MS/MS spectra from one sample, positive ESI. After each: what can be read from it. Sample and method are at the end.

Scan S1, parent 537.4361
57.0701=0.57 <C4H9+>
59.0493=0.07 <C3H7O+>
69.0700=0.05 <C5H9+>
71.0855=0.58 <C5H11+>
73.0647=0.11 <C4H9O+>
83.0856=0.05 <C6H11+>
85.1011=0.42 <C6H13+>
87.0440=0.08 <C4H7O2+>
87.0806=0.03
89.0596=1.00
97.1010=0.07 <C7H13+>
99.1167=0.06 <C7H15+>
107.0703=0.03
111.1167=0.04 <C8H15+>
113.1325=0.03
117.0907=0.06 <C6H13O2+>
130.0861=0.09
131.1065=0.11 <C7H15O2+>
133.0857=0.07
169.1951=0.04
177.1119=0.12
205.0000=0.04
207.0159=0.05
227.2004=0.04
257.2467=0.11 <C16H33O2+>
417.2507=0.17
458.2788=0.07
497.2061=0.05
What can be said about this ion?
Ion C29H61O8+, likely [M+H]+ of C29H60O8; structure open. Likely class: Organooxygen compounds. Retention 8.2 min.
Ranked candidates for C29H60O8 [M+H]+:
- 0.47 CCCCCCCCCCCCCCCOCCOCCOCCOCCOCCOCCOCCO
- 0.04 CC(C)CCCC(C)CCCC(C)CCOCCOCCOCCOCCOCCOCCOCCO
- 0.49 something else

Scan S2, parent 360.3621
58.0654=0.12 <C3H8N+>
71.0856=0.01 <C5H11+>
91.0542=0.35 <C7H7+>
92.0576=0.01
105.0335=0.02
119.0854=0.05 <C9H11+>
163.0751=0.04
268.2998=0.21 <C18H38N+ loss of C7H8>
269.3027=0.02
360.3622=1.00 <precursor>
Which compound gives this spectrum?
Ion formula C25H46N+; adduct and structure open. Likely class: Benzene and substituted derivatives. Retention 7.9 min.

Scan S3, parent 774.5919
57.0702=0.24 <C4H9+>
69.0700=0.03
71.0856=0.27 <C5H11+>
73.0648=0.09 <C4H9O+>
83.0855=0.05 <C6H11+>
85.1012=0.19 <C6H13+>
87.0440=0.12 <C4H7O2+>
89.0597=1.00 <C4H9O2+>
97.1012=0.06 <C7H13+>
99.1168=0.03
107.0702=0.03
111.1168=0.03
117.0909=0.10 <C6H13O2+>
130.0862=0.08
131.0702=0.03
133.0859=0.54 <C6H13O3+>
161.1172=0.02
175.0961=0.02
177.1121=0.21 <C8H17O4+>
221.1380=0.04
283.1755=0.02
299.2942=0.05 <C19H39O2+>
343.3205=0.04
757.5670=0.04
774.5952=0.05 <precursor>
Which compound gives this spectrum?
Ion C39H84NO13+, likely [M+NH4]+ of C39H80O13; structure open. Retention 8.2 min.
Ranked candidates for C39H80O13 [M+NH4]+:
- 0.49 CCCCCCCCCCCCCCCOCCOCCOCCOCCOCCOCCOCCOCCOCCOCCOCCOCCO
- 0.51 something else

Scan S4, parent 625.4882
57.0702=0.70 <C4H9+>
59.0493=0.08 <C3H7O+>
69.0699=0.10 <C5H9+>
71.0856=0.68 <C5H11+>
73.0648=0.19 <C4H9O+>
81.0698=0.08 <C6H9+>
83.0855=0.11 <C6H11+>
85.1011=0.39 <C6H13+>
87.0439=0.12 <C4H7O2+>
89.0596=1.00 <C4H9O2+>
95.0855=0.13 <C7H11+>
97.1012=0.12 <C7H13+>
99.1167=0.09 <C7H15+>
107.0854=0.08 <C8H11+>
109.1012=0.10 <C8H13+>
111.1167=0.08 <C8H15+>
117.0909=0.18 <C6H13O2+>
130.0863=0.07
133.0858=0.15 <C6H13O3+>
137.1326=0.12 <C10H17+>
155.1432=0.07 <C10H19O+>
177.1122=0.10 <C8H17O4+>
227.2004=0.10 <C14H27O2+>
257.2467=0.09 <C16H33O2+>
437.3412=0.11
453.3403=0.08
545.4019=0.15
607.4374=0.12
Annotation?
Ion C33H69O10+, likely [M+H]+ of C33H68O10; structure open. Retention 8.1 min.
Ranked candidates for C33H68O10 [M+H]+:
- 0.30 CCCCCCCCCCCCCCCOCCOCCOCCOCCOCCOCCOCCOCCOCCO
- 0.70 something else

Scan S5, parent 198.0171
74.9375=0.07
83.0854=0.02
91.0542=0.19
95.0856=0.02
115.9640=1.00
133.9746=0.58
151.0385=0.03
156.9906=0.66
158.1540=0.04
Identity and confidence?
No annotation. Retention 8.1 min.

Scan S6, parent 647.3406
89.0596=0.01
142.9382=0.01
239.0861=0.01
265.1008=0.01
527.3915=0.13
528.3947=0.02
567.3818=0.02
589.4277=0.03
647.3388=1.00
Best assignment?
No annotation. Retention 7.9 min.

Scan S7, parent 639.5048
57.0702=1.00 <C4H9+>
59.0493=0.17 <C3H7O+>
69.0699=0.12 <C5H9+>
71.0856=0.83 <C5H11+>
73.0648=0.19 <C4H9O+>
83.0855=0.10 <C6H11+>
85.1012=0.66 <C6H13+>
87.0440=0.16 <C4H7O2+>
89.0597=0.91
97.1012=0.16 <C7H13+>
99.1170=0.15 <C7H15+>
111.1168=0.12 <C8H15+>
113.1324=0.08 <C8H17+>
117.0909=0.24 <C6H13O2+>
130.0863=0.07
133.0859=0.20
157.0860=0.07 <C8H13O3+>
169.1953=0.09 <C12H25+>
177.1122=0.08
255.2309=0.13 <C16H31O2+>
283.2632=0.75 <C18H35O2+>
284.2678=0.10
301.2728=0.11 <C18H37O3+>
311.2946=0.62 <C20H39O2+>
312.2975=0.15
515.3916=0.07
559.4179=0.68
560.4208=0.10
Which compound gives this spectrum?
Ion C34H71O10+, likely [M+H]+ of C34H70O10; structure open. Likely class: Organooxygen compounds. Retention 8.4 min.
Ranked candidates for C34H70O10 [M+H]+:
- 0.10 CCCCCCCCCCCCOCC(C)OCC(C)OCC(C)OCC(C)OCCOCCOCCOCCOCCO
- 0.04 CCCCCCCCCCCCCCCCOCCOCCOCCOCCOCCOCCOCCOCCOCCO
- 0.86 something else

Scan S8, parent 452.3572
57.0701=0.40 <C4H9+>
59.0494=0.12 <C3H7O+>
69.0699=0.07 <C5H9+>
71.0855=0.42 <C5H11+>
73.0648=0.05 <C4H9O+>
81.0700=0.05 <C6H9+>
83.0854=0.06 <C6H11+>
85.1011=0.32 <C6H13+>
87.0440=0.66 <C4H7O2+>
89.0596=1.00 <C4H9O2+>
95.0856=0.05 <C7H11+>
97.1011=0.07 <C7H13+>
103.0389=0.43 <C4H7O3+>
103.0753=0.30 <C5H11O2+>
111.1171=0.05 <C8H15+>
121.0860=0.08 <C5H13O3+>
130.0862=0.07
131.0701=0.07 <C6H11O3+>
133.0858=0.53 <C6H13O3+>
147.0650=0.05 <C6H11O4+>
151.0964=0.05 <C6H15O4+>
177.1120=0.07 <C8H17O4+>
207.1224=0.09 <C9H19O5+>
235.1172=0.06 <C10H19O6+>
239.1485=0.25 <C10H23O6+>
253.1276=0.10 <C10H21O7+ loss of C13H29N>
415.3214=0.04
435.3743=0.24
Best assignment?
Ion C23H50NO7+, likely [M+NH4]+ of C23H46O7; structure open. Retention 7.7 min.
Ranked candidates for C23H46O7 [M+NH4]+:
- 0.30 CCCCCCCCCCCCCOCCOCCOCCOCCOCC(=O)O
- 0.18 CCCCCCCCCCCCCOC(=O)COCCOCCOCCOCCO
- 0.52 something else

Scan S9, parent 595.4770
57.0702=0.54 <C4H9+>
59.0494=0.10 <C3H7O+>
69.0699=0.06 <C5H9+>
71.0856=0.55 <C5H11+>
73.0648=0.12 <C4H9O+>
83.0854=0.04 <C6H11+>
85.1012=0.36 <C6H13+>
87.0441=0.08 <C4H7O2+>
87.0805=0.04
89.0597=1.00
97.1010=0.07 <C7H13+>
99.1168=0.07 <C7H15+>
107.0701=0.04 <C4H11O3+>
111.1169=0.04
113.1325=0.03
117.0910=0.08 <C6H13O2+>
130.0863=0.08
131.1067=0.14 <C7H15O2+>
133.0858=0.06
157.0857=0.03
169.1950=0.04 <C12H25+>
177.1122=0.09
187.0967=0.04
227.2012=0.06 <C14H27O2+>
257.2478=0.14 <C16H33O2+>
283.2638=0.03
471.3656=0.03
515.3928=0.10 <C29H55O7+ loss of C3H12O2>
What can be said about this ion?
Ion C32H67O9+, likely [M+H]+ of C32H66O9; structure open. Likely class: Organooxygen compounds. Retention 8.4 min.
Ranked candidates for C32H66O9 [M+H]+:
- 0.49 CCCCCCCCCCCCCCCCOCCOCCOCCOCCOCCOCCOCCOCCO
- 0.51 something else

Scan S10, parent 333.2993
57.0701=0.33 <C4H9+>
58.0654=0.04
71.0855=0.35 <C5H11+>
85.1011=0.21 <C6H13+>
89.0596=1.00
90.0631=0.03
91.0541=0.10 <C7H7+>
107.0702=0.06 <C4H11O3+>
119.0854=0.03
130.0862=0.09
133.0858=0.20
151.0963=0.37 <C6H15O4+ loss of C13H26>
240.2675=0.05
268.8722=0.02
What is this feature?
Ion formula C19H41O4+; adduct and structure open. Likely class: Organooxygen compounds. Retention 7.7 min.

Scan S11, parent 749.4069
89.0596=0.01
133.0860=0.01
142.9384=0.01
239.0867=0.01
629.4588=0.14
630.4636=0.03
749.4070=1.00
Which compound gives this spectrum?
Unassigned. Retention 8.4 min.

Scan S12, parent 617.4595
89.0596=0.01
455.3375=0.01
497.3808=0.02 <C27H54NaO6+ loss of C5H12O3>
537.3720=0.01
617.4579=1.00 <precursor>
Which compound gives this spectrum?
Ion C32H66NaO9+, likely [M+Na]+ of C32H66O9; structure open. Likely class: Organooxygen compounds. Another ion of the same compound would help confirm this. Retention 8.4 min.

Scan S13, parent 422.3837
57.0702=1.00 <C4H9+>
59.0494=0.41 <C3H7O+>
69.0700=0.22 <C5H9+>
71.0856=1.00 <C5H11+>
83.0854=0.12 <C6H11+>
85.1011=0.81 <C6H13+>
87.0439=0.04 <C4H7O2+>
87.0803=0.29 <C5H11O+>
89.0597=0.98
95.0854=0.09 <C7H11+>
97.1014=0.19 <C7H13+>
99.1168=0.12 <C7H15+>
103.0754=0.30 <C5H11O2+>
107.0703=0.08 <C4H11O3+>
109.1017=0.08 <C8H13+>
111.1167=0.14 <C8H15+>
117.0911=0.05 <C6H13O2+>
128.1068=0.09
130.0864=0.07
133.0860=0.41
151.0960=0.05 <C6H15O4+>
169.1951=0.08 <C12H25+>
177.1122=0.09
180.9895=0.12
195.1227=0.58 <C8H19O5+>
271.2632=0.36
329.3039=0.10 <C20H41O3+ loss of C3H11NO2>
405.3584=0.39 <C23H49O5+ loss of NH3>
Which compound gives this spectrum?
Ion C23H52NO5+, likely [M+NH4]+ of C23H48O5; structure open. Likely class: Organooxygen compounds. Retention 8.4 min.

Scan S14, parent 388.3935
58.0654=0.14 <C3H8N+>
89.0598=0.01
91.0542=0.36 <C7H7+>
92.0577=0.01
296.3308=0.21 <C20H42N+ loss of C7H8>
297.3342=0.03
388.3933=1.00 <precursor>
Annotation?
Ion formula C27H50N+; adduct and structure open. Likely class: Benzene and substituted derivatives. Retention 8.4 min.

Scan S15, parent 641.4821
57.0702=0.25 <C4H9+>
69.0700=0.05 <C5H9+>
71.0856=0.26 <C5H11+>
73.0648=0.07 <C4H9O+>
81.0699=0.03
83.0854=0.03
85.1011=0.18 <C6H13+>
87.0440=0.09 <C4H7O2+>
89.0596=1.00 <C4H9O2+>
95.0856=0.04 <C7H11+>
97.1013=0.05 <C7H13+>
107.0703=0.03
109.1012=0.04 <C8H13+>
111.1168=0.03
117.0910=0.08 <C6H13O2+>
130.0862=0.08
133.0859=0.53 <C6H13O3+>
137.1326=0.03
155.0703=0.03
173.0809=0.06 <C8H13O4+>
177.1121=0.17 <C8H17O4+>
183.2106=0.02
221.1365=0.03
255.2317=0.47 <C16H31O2+>
271.2635=0.03
417.3149=0.03
435.3255=0.09
453.3361=0.05
Best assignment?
Ion C33H69O11+, likely [M+H]+ of C33H68O11; structure open. Retention 7.6 min.
Ranked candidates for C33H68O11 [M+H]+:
- 0.30 C13-Alcohol-10-ethoxylate, CCCCCCCCCCCCCOCCOCCOCCOCCOCCOCCOCCOCCOCCOCCO
- 0.07 CC(C)CCCCCCCCCCOCCOCCOCCOCCOCCOCCOCCOCCOCCOCCO
- 0.63 something else

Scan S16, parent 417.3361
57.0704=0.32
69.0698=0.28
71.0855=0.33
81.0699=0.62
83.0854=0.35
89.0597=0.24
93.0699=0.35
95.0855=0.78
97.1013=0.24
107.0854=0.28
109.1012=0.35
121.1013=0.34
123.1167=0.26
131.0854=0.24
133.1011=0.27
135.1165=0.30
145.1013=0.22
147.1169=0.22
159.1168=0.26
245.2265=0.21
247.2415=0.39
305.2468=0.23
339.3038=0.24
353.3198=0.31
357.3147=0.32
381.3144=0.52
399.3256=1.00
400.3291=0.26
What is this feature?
Unassigned. Retention 7.9 min.

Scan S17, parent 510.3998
57.0702=0.34 <C4H9+>
59.0494=0.22 <C3H7O+>
69.0700=0.05 <C5H9+>
71.0855=0.36 <C5H11+>
73.0647=0.06 <C4H9O+>
83.0853=0.05 <C6H11+>
85.1011=0.28 <C6H13+>
87.0440=0.54 <C4H7O2+>
89.0596=0.64 <C4H9O2+>
97.1012=0.06 <C7H13+>
103.0389=1.00 <C4H7O3+>
103.0753=0.28 <C5H11O2+>
111.1168=0.04 <C8H15+>
117.0913=0.04 <C6H13O2+>
130.0860=0.05
131.0703=0.09 <C6H11O3+>
133.0859=0.23 <C6H13O3+>
147.0652=0.10 <C6H11O4+>
147.1014=0.23 <C7H15O3+>
177.1120=0.11 <C8H17O4+>
191.0916=0.07 <C8H15O5+>
251.1494=0.05 <C11H23O6+>
269.1592=0.05 <C11H25O7+>
285.2779=0.11 <C18H37O2+>
297.1542=0.15 <C12H25O8+>
329.3052=0.04 <C20H41O3+ loss of C6H15NO5>
493.3701=0.14
510.4048=0.05 <precursor>
Identity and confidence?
Ion C26H56NO8+, likely [M+NH4]+ of C26H52O8; structure open. Retention 8.0 min.
Ranked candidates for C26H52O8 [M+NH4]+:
- 0.13 CCCCCCCCCCCCCCOCCOCCOCCOCCOCCOCC(=O)O
- 0.87 something else

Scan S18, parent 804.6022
57.0701=0.22 <C4H9+>
69.0700=0.03
71.0855=0.25 <C5H11+>
73.0648=0.10 <C4H9O+>
83.0855=0.04
85.1011=0.18 <C6H13+>
87.0440=0.13 <C4H7O2+>
89.0596=1.00 <C4H9O2+>
97.1011=0.05 <C7H13+>
99.1167=0.03
107.0702=0.03
111.1168=0.03
117.0909=0.10 <C6H13O2+>
130.0862=0.08
131.0702=0.04
133.0858=0.54 <C6H13O3+>
161.1169=0.03
175.0961=0.02
177.1120=0.19 <C8H17O4+>
221.1381=0.04 <C10H21O5+>
241.2526=0.02
283.1746=0.02
285.2784=0.06 <C18H37O2+>
329.3045=0.04
787.5778=0.03
804.6075=0.05 <precursor>
What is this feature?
Ion C40H86NO14+, likely [M+NH4]+ of C40H82O14; structure open. Likely class: Organooxygen compounds. Retention 7.9 min.
Ranked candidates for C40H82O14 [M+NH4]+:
- 0.49 CCCCCCCCCCCCCCOCCOCCOCCOCCOCCOCCOCCOCCOCCOCCOCCOCCOCCO
- 0.51 something else

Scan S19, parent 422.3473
57.0701=0.31 <C4H9+>
59.0494=0.27 <C3H7O+>
69.0700=0.08 <C5H9+>
71.0856=0.34 <C5H11+>
77.0597=0.09 <C3H9O2+>
81.0698=0.05 <C6H9+>
83.0857=0.04 <C6H11+>
85.1011=0.18 <C6H13+>
87.0440=1.00 <C4H7O2+>
89.0596=0.43
93.0698=0.03
95.0855=0.06 <C7H11+>
101.0597=0.08 <C5H9O2+>
103.0389=0.48 <C4H7O3+>
103.0754=0.20 <C5H11O2+>
107.0701=0.09 <C4H11O3+>
109.1013=0.05 <C8H13+>
130.0865=0.02
133.0856=0.10
147.1014=0.19 <C7H15O3+>
163.0965=0.45 <C7H15O4+>
180.9889=0.11
191.0912=0.11 <C8H15O5+>
195.1223=0.11 <C8H19O5+>
209.1018=0.23 <C8H17O6+>
285.2787=0.06 <C18H37O2+ loss of C4H11NO4>
387.3127=0.03
405.3181=0.11
What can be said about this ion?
Ion C22H48NO6+, likely [M+NH4]+ of C22H44O6; structure open. Retention 8.1 min.

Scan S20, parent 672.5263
57.0337=0.02
57.0701=0.25 <C4H9+>
59.0494=1.00 <C3H7O+>
69.0700=0.03
71.0855=0.17 <C5H11+>
73.0648=0.03
81.0699=0.02
83.0855=0.04
85.1011=0.12 <C6H13+>
87.0440=0.07 <C4H7O2+>
89.0596=0.34 <C4H9O2+>
97.1011=0.04
101.0961=0.03
103.0389=0.05 <C4H7O3+>
109.1012=0.02
115.1117=0.22 <C7H15O+>
117.0908=0.13 <C6H13O2+>
125.0961=0.02
130.0861=0.02
133.0858=0.22 <C6H13O3+>
173.1534=0.28 <C10H21O2+>
175.1328=0.02
177.1121=0.10 <C8H17O4+>
221.1377=0.03
227.1273=0.02
231.1954=0.05 <C13H27O3+>
655.5001=0.04 <C34H71O11+ loss of NH3>
672.5233=0.03 <precursor>
Best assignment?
Ion C34H74NO11+, likely [M+NH4]+ of C34H70O11; structure open. Likely class: Organooxygen compounds. Retention 7.5 min.
Ranked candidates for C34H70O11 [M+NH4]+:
- 0.20 CCCCOC(C)COC(C)COC(C)COC(C)COC(C)COC(C)COC(C)COC(C)COC(C)COC(C)CO
- 0.18 CCCCOCC(C)OCC(C)OCC(C)OCC(C)OCC(C)OCC(C)OCC(C)OCC(C)OCC(C)OCC(C)O (in silico)
- 0.62 something else

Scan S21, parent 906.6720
69.0700=0.03
71.0855=0.23 <C5H11+>
73.0647=0.10 <C4H9O+>
83.0855=0.04 <C6H11+>
85.1011=0.18 <C6H13+>
87.0440=0.15 <C4H7O2+>
89.0596=1.00 <C4H9O2+>
97.1012=0.06 <C7H13+>
99.1168=0.03
107.0700=0.03
111.1169=0.03
117.0909=0.13 <C6H13O2+>
130.0862=0.10
131.0702=0.04 <C6H11O3+>
133.0858=0.54 <C6H13O3+>
161.1175=0.03
175.0963=0.03
177.1119=0.21 <C8H17O4+>
221.1386=0.04
283.1747=0.02
299.2939=0.05 <C19H39O2+>
343.3205=0.03
889.6425=0.04
906.6832=0.07
What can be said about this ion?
Ion C45H96NO16+, likely [M+NH4]+ of C45H92O16; structure open. Retention 8.2 min.
Ranked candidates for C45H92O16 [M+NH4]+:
- 0.22 CCCCCCCCCCCCCCCOCCOCCOCCOCCOCCOCCOCCOCCOCCOCCOCCOCCOCCOCCOCCO
- 0.78 something else

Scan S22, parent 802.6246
57.0702=0.74 <C4H9+>
59.0494=0.15 <C3H7O+>
69.0699=0.07 <C5H9+>
71.0856=0.77 <C5H11+>
73.0648=0.25 <C4H9O+>
83.0856=0.06 <C6H11+>
85.1011=0.57 <C6H13+>
87.0440=0.18 <C4H7O2+>
87.0804=0.03
89.0596=1.00 <C4H9O2+>
97.1012=0.14 <C7H13+>
99.1168=0.12 <C7H15+>
111.1168=0.09 <C8H15+>
113.1323=0.06 <C8H17+>
117.0909=0.38 <C6H13O2+>
130.0861=0.08
131.1066=0.06 <C7H15O2+>
133.0858=0.24 <C6H13O3+>
161.1170=0.07 <C8H17O3+>
169.1950=0.09 <C12H25+>
175.1330=0.06 <C9H19O3+>
177.1121=0.16 <C8H17O4+>
213.2211=0.08 <C14H29O+>
221.1376=0.04 <C10H21O5+>
254.2483=0.04
257.2472=0.24 <C16H33O2+>
301.2734=0.17 <C18H37O3+>
802.6365=0.03
Identity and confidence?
Ion C41H88NO13+, likely [M+NH4]+ of C41H84O13; structure open. Retention 8.5 min.
Ranked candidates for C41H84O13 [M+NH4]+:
- 0.14 CCCCCCCCCCCCOCC(C)OCC(C)OCC(C)OCC(C)OCC(C)OCCOCCOCCOCCOCCOCCOCCO (in silico)
- 0.86 something else

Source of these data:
Source given for the study: built environment
Mass spectrometer: Q Exactive
Study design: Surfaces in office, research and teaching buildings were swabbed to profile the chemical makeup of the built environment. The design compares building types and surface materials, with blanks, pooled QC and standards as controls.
Method: C18 positive ESI Q Exactive Plus
Surface location: dining_area_table
Extract: 50% ethanol
Setting: research building
Material: wood surface swab
Data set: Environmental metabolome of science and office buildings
